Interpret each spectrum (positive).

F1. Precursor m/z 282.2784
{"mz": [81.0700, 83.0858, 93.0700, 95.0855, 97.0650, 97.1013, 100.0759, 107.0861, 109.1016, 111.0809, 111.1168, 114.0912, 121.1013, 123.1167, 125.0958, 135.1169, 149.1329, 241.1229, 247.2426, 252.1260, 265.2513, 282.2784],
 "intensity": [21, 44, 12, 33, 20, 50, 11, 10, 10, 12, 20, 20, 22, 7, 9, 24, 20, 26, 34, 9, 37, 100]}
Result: Ion formula C18H36NO+; adduct and structure open. Possibly formed in the source. Observed at 678 s.

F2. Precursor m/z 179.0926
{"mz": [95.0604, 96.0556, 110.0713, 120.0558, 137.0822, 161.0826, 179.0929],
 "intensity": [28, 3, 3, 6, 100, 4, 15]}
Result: Ion formula C8H11N4O+; adduct and structure open. Observed at 713 s.

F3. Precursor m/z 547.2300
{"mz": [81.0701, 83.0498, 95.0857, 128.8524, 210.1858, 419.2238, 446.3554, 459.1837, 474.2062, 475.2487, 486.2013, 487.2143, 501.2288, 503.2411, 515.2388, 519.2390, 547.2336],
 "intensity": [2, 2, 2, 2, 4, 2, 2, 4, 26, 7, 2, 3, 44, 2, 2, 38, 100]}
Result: No annotation. Observed at 693 s.

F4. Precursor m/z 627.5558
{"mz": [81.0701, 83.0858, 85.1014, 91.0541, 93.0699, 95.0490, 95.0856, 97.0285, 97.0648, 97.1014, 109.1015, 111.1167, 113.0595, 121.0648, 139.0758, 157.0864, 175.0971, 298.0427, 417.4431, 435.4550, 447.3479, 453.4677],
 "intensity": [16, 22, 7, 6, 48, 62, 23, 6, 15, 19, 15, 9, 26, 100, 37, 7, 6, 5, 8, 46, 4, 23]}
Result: C38H75O6+ fits the precursor and fragments; [M+H]+ of C38H74O6. Structure not assigned. Observed at 679 s.

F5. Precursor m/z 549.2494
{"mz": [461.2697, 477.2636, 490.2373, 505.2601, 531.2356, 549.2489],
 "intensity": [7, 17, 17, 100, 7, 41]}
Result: Likely formula C33H32N4O4 ([M+H]+, ion C33H33N4O4+). Observed at 679 s.
Possible structures for C33H32N4O4 [M+H]+ (probability): CCC1=C(C)C2=NC1=CC1=NC3=C4C5=NC(=CC6=NC(=C2)C(CC)=C6C)C(C)C5CCC(=O)C4(O)OC(=O)C3=C1C (in silico) 14%; none of these 86%

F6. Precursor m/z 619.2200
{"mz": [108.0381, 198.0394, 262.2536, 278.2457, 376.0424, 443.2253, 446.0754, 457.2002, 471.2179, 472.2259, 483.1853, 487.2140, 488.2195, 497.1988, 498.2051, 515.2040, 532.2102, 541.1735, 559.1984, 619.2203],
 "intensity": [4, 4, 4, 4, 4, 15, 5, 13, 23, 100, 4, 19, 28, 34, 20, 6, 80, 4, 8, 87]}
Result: Unknown. Observed at 674 s.

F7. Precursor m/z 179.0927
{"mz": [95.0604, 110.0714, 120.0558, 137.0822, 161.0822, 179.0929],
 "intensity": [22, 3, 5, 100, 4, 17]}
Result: Ion formula C8H11N4O+; adduct and structure open. Observed at 722 s.

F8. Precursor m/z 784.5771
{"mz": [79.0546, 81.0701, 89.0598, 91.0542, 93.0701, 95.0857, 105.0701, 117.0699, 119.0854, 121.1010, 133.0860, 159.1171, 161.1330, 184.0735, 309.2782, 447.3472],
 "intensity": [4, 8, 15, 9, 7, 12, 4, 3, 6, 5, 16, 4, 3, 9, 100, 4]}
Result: Likely formula C40H78O13 ([M+NH4]+, ion C40H82NO13+). Observed at 686 s.
Possible structures for C40H78O13 [M+NH4]+ (probability): CCCCCCCCC=CCCCCCCCC(=O)OCCOCCOCCOCCOCCOCCOCCOCCOCCOCCOCCO (in silico) 20%; none of these 80%

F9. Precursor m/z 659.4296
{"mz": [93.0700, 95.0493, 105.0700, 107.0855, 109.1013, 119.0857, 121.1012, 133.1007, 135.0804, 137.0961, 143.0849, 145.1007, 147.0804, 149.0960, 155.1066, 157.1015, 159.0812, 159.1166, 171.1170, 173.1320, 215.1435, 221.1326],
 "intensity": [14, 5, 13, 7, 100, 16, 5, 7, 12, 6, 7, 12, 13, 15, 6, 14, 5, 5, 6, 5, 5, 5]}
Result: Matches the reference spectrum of Fucoxanthin. Formula C42H58O6, ion [M+H]+, structure CC(=O)OC1CC(C)(C)C(=C=CC(C)=CC=CC(C)=CC=CC=C(C)C=CC=C(C)C(=O)CC23OC2(C)CC(O)CC3(C)C)C(C)(O)C1. Observed at 678 s.

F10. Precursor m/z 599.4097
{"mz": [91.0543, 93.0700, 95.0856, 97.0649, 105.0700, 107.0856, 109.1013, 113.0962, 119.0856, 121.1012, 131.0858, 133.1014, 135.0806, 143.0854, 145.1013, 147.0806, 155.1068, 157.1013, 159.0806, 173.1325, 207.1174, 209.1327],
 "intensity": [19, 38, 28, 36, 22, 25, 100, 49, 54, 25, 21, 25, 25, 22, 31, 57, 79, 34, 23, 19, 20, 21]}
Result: Ion formula C40H55O4+; adduct and structure open. Observed at 660 s.

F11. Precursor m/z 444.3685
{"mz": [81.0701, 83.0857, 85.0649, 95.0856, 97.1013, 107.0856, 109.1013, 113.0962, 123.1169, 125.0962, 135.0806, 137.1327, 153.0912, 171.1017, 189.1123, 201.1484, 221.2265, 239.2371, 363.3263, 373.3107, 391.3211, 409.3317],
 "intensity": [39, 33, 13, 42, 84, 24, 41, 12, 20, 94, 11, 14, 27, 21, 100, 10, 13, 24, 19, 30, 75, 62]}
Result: Ion formula C25H50NO5+; adduct and structure open. Observed at 664 s.

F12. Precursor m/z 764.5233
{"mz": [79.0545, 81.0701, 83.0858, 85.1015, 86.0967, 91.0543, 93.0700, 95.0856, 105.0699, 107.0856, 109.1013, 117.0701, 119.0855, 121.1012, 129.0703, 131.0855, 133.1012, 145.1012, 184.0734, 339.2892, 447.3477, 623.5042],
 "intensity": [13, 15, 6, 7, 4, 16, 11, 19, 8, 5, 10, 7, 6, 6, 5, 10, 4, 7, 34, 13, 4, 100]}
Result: Ion formula C43H75NO8P+; adduct and structure open. Observed at 657 s.

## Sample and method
Source given for the study: environmental samples
MS platform: Q Exactive
Study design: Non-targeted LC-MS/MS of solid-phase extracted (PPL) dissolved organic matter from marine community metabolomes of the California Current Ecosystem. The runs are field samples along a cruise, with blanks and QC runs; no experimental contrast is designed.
Sample: method: C18 reverse phase, positive ESI, Q Exactive; material: seawater dissolved organic matter; extract: PPL solid-phase extraction, methanol elution
Dataset: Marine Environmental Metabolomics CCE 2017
